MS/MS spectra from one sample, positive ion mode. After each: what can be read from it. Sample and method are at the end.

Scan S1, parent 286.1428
Vs (>50%): 201.0534 [C12H9O3+ (piece *C(=O)C=CC=Cc1ccc2c(c1)OCO2)] 286.1425 [C17H20NO3+ precursor]
M (5-20%): 115.0531 [C9H7+] 135.0435 [C8H7O2+] 143.0486 [C10H7O+] 171.0423 [C11H7O2+] 202.0583
W (<5%): 112.0765 116.0591 134.0979 136.0493 144.0521 151.0959 155.0580 159.0480 161.0589 173.0583 [C11H9O2+ (piece *C=CC=Cc1ccc2c(c1)OCO2)] 251.1959
What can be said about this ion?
[M+H]+ of Piperine (C17H19NO3); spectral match. C(C=Cc1ccc2c(c1)OCO2)=CC(=O)N1CCCCC1 Stereochemistry is not determined. Compound class: Alkaloids and derivatives. RT = 297 s

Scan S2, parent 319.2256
Vs (>50%): 319.2272 [C20H31O3+ precursor]
S (20-50%): 255.2085 [C19H27+] 273.2206 [C19H29O+] 283.2032 [C20H27O+] 301.2147 [C20H29O2+]
M (5-20%): 95.0860 [C7H11+] 109.1021 119.0794 123.1200 135.1156 [C10H15+] 149.1321 [C11H17+] 165.1283 173.1332 187.1453 191.1483 199.1481 [C15H19+] 213.1630 [C16H21+] 256.2119
Best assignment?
Composition C20H31O3+; not identified further. RT = 317 s.
Candidates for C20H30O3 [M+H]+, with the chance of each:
0.26 Steviol, C=C1CC23CCC4C(C)(C(=O)O)CCCC4(C)C2CCC1(O)C3
0.74 something else

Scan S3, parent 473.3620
Vs (>50%): 191.1795 [C14H23+]
S (20-50%): 177.1626 [C13H21+] 405.1558 423.1734 455.3503 [C30H47O3+]
M (5-20%): 133.1022 163.1444 175.1479 [C13H19+] 192.1799 193.1597 203.1785 [C15H23+] 247.1656 387.1537 406.1650 424.1718 428.1760 429.1728 446.1935
Identity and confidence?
Composition C30H49O4+; not identified further. RT = 316 s.
Candidates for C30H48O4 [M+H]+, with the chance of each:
0.15 CC1(C(=O)O)CCC2(C)CCC3(C)C(=CC(O)C4C5(C)CCC(O)C(C)(C)C5CCC43C)C2C1
0.05 mesembryanthemoidigenic acid, CC1(CO)CCC2(C(=O)O)CCC3(C)C(=CCC4C5(C)CCC(O)C(C)(C)C5CCC43C)C2C1
0.80 something else

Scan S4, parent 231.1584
Vs (>50%): 167.1426 [C11H19O+] 185.1530 [C11H21O2+]
S (20-50%): 132.1033 149.1313 [C11H17+] 231.1572 [C12H23O4+ precursor]
M (5-20%): 81.0718 86.0968 129.0905 [C7H13O2+] 168.1439
W (<5%): 97.0989 109.1010 125.1336 150.1361 184.1716 185.0931 186.1593 203.1652 227.1107
Identity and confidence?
Likely formula C12H22O4 ([M+H]+, ion C12H23O4+). RT = 249 s

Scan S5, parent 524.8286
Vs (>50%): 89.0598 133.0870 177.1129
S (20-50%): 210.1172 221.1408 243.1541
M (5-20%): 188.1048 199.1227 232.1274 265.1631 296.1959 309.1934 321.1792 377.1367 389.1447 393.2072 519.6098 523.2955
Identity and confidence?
Unknown. RT = 210 s

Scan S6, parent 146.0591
Vs (>50%): 146.0592 [C9H8NO+ precursor]
S (20-50%): 118.0641 [C8H8N+]
W (<5%): 91.0548 97.9906 116.0481 117.0565 119.0673 128.9515
Best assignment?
Composition C9H8NO+; not identified further. RT = 175 s

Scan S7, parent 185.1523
Vs (>50%): 149.1306 [C11H17+] 167.1424 [C11H19O+]
S (20-50%): 83.0843 [C6H11+]
M (5-20%): 93.0694 [C7H9+] 95.0848 [C7H11+] 97.0635 [C6H9O+] 97.0960 107.0856 [C8H11+] 123.1163 [C9H15+] 125.0927 125.1319 [C9H17+] 185.1487
W (<5%): 79.0552 111.0789 [C7H11O+] 123.0379 162.0703 174.0890 177.0695
Which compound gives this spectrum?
Composition C11H21O2+; not identified further. Class: Lactones. Possibly an in-source product of S4. RT = 250 s

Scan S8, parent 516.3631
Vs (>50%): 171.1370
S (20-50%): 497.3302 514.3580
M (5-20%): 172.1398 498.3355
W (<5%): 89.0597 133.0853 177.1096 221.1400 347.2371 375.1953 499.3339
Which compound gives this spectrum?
No annotation. RT = 297 s

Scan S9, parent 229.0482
Vs (>50%): 229.0494 [C13H9O4+ precursor]
S (20-50%): 157.0642 [C11H9O+] 185.0588 [C12H9O2+]
M (5-20%): 128.0625 [C10H8+•]
W (<5%): 127.0543 [C10H7+] 130.0732 131.0500 139.0530 [C11H7+] 141.0693 [C11H9+] 142.1367 145.0722 158.0654 171.0387 175.0447 184.0473 184.0804 186.0621 201.0544 [C12H9O3+]
Identity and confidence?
Composition C13H9O4+; not identified further. RT = 208 s.
Candidates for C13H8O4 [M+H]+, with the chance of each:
0.26 Urolithin, O=c1oc2cc(O)ccc2c2ccc(O)cc12
0.10 4-methylpyrano[2,3-f]chromene-2,10-dione, Cc1cc(=O)oc2c1ccc1occc(=O)c12
0.07 10-methylpyrano[2,3-f]chromene-4,8-dione, Cc1cc(=O)oc2ccc3c(=O)ccoc3c12
0.57 something else

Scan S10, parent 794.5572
Vs (>50%): 411.2501 [C26H35O4+]
S (20-50%): 371.2578 [C24H35O3+] 389.2676 [C24H37O4+] 406.2940 [C24H40NO4+]
M (5-20%): 325.2518 [C23H33O+] 353.2451 [C24H33O2+] 372.2606 390.2703 407.2968 412.2527
W (<5%): 307.2412 326.2550 335.2360 354.2493 373.2645 391.2736 426.2518 429.2631
What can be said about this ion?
Composition C48H76NO8+; not identified further. This ion alone may not settle the call. RT = 308 s

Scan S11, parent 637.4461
Vs (>50%): 319.2265 [C20H31O3+]
M (5-20%): 255.2103 [C19H27+] 273.2193 [C19H29O+] 301.2152 [C20H29O2+] 320.2291
W (<5%): 121.1008 135.1165 159.1152 165.1294 177.1286 199.1485 256.2156 274.2265 302.2172 321.2319 337.2348 619.4374 637.4418 [C40H61O6+ precursor]
Which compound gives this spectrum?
Composition C40H61O6+; not identified further. RT = 319 s

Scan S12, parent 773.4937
Vs (>50%): 369.2394 [C24H33O3+] 387.2509 [C24H35O4+]
S (20-50%): 323.2358 [C23H31O+] 370.2443 388.2528
M (5-20%): 211.1436 305.2271 351.2299 [C24H31O2+] 371.2561 [C24H35O3+]
W (<5%): 123.0804 137.0959 145.1013 [C11H13+] 173.0962 [C12H13O+] 209.1321 [C16H17+] 213.0378 225.1635 324.2438 352.2347
Identity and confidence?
Composition C48H69O8+; not identified further. Class: Steroids and steroid derivatives. RT = 284 s

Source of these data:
Organism or sample type: Homo sapiens
Mass spectrometer: maXis
Study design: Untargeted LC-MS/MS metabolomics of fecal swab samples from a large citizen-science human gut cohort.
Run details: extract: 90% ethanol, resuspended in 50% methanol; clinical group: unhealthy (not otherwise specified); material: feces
Project: AmericanGut3K dataset
